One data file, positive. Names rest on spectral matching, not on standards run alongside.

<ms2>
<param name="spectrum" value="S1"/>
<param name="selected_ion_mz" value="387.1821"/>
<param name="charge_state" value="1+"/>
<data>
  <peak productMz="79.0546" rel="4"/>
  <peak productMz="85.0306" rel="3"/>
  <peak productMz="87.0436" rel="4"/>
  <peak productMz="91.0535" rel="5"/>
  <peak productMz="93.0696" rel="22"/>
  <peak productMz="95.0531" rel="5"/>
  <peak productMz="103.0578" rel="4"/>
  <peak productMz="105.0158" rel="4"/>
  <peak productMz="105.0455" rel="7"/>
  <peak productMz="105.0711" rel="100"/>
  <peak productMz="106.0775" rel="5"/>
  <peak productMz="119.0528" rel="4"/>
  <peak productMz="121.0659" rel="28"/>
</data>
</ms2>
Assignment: Assigned ions: 121.0659 C8H9O+, 105.0711 C8H9+, 93.0696 C7H9+, 91.0535 C7H7+, 79.0546 C6H7+. Ion C22H27O6+, likely [M+H]+ of C22H26O6; structure open. Retention time: 3.9 min.
Ranked candidates for C22H26O6 [M+H]+: Cc1ccc(C2OC3COC(c4ccc(C)cc4)OC3C(C(O)CO)O2)cc1 51%; Cc1ccc(C2OCC(C3OC(c4ccc(C)cc4)OC3C(O)CO)O2)cc1 5%; Cc1ccc(C2OCC(C(O)C(O)C3COC(c4ccc(C)cc4)O3)O2)cc1 4%; something else 40%

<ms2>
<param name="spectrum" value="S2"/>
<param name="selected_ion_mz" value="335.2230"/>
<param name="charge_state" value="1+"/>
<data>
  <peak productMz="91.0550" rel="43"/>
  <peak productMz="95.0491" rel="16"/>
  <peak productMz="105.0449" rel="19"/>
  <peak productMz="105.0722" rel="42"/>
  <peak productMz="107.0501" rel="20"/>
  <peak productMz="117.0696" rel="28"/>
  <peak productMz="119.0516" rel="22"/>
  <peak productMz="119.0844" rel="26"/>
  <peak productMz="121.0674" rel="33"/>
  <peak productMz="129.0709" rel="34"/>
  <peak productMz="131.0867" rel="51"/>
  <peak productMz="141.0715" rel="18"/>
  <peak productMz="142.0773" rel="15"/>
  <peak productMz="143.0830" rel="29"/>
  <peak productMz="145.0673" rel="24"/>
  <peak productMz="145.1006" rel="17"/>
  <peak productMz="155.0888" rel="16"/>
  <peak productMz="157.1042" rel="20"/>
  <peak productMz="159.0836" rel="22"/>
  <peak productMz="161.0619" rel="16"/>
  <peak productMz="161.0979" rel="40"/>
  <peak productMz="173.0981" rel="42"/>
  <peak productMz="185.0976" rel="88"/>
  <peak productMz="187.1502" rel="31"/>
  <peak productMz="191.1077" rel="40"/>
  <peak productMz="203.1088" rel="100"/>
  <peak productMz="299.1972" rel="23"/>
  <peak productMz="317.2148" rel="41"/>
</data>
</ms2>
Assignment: Ion C20H31O4+, likely [M+H]+ of C20H30O4; structure open. Retention time: 4.2 min.

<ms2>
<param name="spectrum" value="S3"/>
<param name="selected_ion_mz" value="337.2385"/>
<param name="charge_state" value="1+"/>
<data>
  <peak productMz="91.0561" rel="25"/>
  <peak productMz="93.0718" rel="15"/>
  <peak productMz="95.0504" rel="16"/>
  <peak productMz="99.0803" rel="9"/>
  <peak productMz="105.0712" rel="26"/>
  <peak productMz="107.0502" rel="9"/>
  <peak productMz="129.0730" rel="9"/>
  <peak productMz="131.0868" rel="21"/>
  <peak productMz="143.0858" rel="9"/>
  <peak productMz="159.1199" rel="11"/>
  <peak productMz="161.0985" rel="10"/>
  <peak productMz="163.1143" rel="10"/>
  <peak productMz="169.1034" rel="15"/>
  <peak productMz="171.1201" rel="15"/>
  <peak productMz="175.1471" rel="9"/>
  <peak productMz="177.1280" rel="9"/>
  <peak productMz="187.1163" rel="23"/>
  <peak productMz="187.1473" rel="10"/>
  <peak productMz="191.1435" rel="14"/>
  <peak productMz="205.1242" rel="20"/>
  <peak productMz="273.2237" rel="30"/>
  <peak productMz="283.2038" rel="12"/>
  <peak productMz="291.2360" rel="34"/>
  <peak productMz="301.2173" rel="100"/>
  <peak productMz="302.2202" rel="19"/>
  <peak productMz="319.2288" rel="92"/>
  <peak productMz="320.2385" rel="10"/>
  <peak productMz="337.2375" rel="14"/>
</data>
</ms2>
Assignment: The ion is C20H33O4+. Retention time: 4.3 min.

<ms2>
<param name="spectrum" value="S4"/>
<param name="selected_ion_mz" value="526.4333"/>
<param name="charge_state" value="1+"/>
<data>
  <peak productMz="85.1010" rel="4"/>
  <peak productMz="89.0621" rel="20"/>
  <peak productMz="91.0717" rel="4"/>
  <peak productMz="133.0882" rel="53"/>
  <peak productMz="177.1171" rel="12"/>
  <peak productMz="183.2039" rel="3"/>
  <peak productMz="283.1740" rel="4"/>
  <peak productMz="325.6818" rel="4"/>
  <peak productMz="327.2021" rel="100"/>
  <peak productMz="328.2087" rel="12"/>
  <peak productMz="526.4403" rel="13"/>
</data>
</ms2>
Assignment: Ion C27H60NO8+, likely [M+NH4]+ of C27H56O8; structure open. Class: Organooxygen compounds. Retention time: 6.0 min.
Ranked candidates for C27H56O8 [M+NH4]+: CCCCCCCCCCCCCOCCOCCOCCOCCOCCOCCOCCO 19%; CCCCCCCCCCCC(C)OCCOCCOCCOCCOCCOCCOCCO (in silico) 10%; something else 71%

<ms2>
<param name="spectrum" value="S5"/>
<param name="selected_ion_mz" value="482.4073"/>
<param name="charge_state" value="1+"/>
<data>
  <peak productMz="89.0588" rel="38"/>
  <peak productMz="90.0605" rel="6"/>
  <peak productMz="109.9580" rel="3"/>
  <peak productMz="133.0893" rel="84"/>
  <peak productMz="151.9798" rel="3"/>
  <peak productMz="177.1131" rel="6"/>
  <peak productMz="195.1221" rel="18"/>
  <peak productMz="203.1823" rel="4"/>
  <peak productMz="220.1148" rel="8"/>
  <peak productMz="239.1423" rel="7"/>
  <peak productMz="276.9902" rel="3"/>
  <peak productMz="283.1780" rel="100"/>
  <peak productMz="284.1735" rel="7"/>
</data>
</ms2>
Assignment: The ion is C25H56NO7+. Class: Organooxygen compounds. Retention time: 6.0 min.

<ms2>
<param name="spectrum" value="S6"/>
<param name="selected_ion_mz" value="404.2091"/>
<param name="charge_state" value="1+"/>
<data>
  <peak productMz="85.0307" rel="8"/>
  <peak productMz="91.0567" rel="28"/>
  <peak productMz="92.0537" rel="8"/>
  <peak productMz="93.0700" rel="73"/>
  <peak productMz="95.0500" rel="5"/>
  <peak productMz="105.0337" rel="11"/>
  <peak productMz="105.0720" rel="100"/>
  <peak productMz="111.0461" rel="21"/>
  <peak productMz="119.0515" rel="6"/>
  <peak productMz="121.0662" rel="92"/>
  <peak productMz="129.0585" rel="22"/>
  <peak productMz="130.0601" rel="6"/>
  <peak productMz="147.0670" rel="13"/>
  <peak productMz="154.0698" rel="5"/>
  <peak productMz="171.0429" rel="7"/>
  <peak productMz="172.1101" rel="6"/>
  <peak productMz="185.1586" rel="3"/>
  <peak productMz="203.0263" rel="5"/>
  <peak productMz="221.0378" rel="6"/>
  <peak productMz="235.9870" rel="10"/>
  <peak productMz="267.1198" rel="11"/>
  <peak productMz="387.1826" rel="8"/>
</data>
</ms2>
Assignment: The ion is C22H30NO6+. Retention time: 3.9 min.

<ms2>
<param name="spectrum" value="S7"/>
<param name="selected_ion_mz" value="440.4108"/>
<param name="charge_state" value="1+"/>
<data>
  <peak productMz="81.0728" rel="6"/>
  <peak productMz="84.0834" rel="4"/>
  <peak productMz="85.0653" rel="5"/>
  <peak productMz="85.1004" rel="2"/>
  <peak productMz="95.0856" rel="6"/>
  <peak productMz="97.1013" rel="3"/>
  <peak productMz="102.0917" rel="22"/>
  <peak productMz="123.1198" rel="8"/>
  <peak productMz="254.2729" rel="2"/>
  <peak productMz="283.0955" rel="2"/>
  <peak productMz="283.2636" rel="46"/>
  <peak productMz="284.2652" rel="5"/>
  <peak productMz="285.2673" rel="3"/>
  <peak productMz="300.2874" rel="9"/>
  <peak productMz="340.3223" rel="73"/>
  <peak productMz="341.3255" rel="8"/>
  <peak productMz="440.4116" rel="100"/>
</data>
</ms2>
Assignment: Assigned ions: 340.3223 C21H42NO2+, 283.2636 C18H35O2+, 102.0917 C5H12NO+. Ion C27H54NO3+, likely [M+H]+ of C27H53NO3; structure open. Retention time: 5.6 min.
Ranked candidates for C27H53NO3 [M+H]+: CCCCCCCCCCCCCCCC(=O)OCCN1C(C)(C)CC(O)CC1(C)C (in silico) 20%; something else 80%

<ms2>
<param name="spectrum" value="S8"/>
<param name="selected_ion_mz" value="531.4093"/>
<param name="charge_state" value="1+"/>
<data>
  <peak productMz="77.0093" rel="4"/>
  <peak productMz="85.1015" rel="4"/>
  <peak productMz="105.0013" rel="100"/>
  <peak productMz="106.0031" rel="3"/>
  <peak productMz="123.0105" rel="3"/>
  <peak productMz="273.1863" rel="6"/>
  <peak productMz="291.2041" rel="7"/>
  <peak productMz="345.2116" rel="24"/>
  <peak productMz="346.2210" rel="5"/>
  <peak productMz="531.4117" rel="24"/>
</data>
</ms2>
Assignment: Level 3: C30H58O5S | [M+H]+ | CCCCCCCCCCCCOC(=O)CCSCCC(=O)OCCCCCCC(O)CCCCC or isomer Chain, branch and double-bond positions are not determined. Compound class: Carboxylic acids and derivatives. Retention time: 8.3 min.

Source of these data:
Instrument: Maxis II HD
Run type: standard
Material: eicosanoid lipid standards
Title: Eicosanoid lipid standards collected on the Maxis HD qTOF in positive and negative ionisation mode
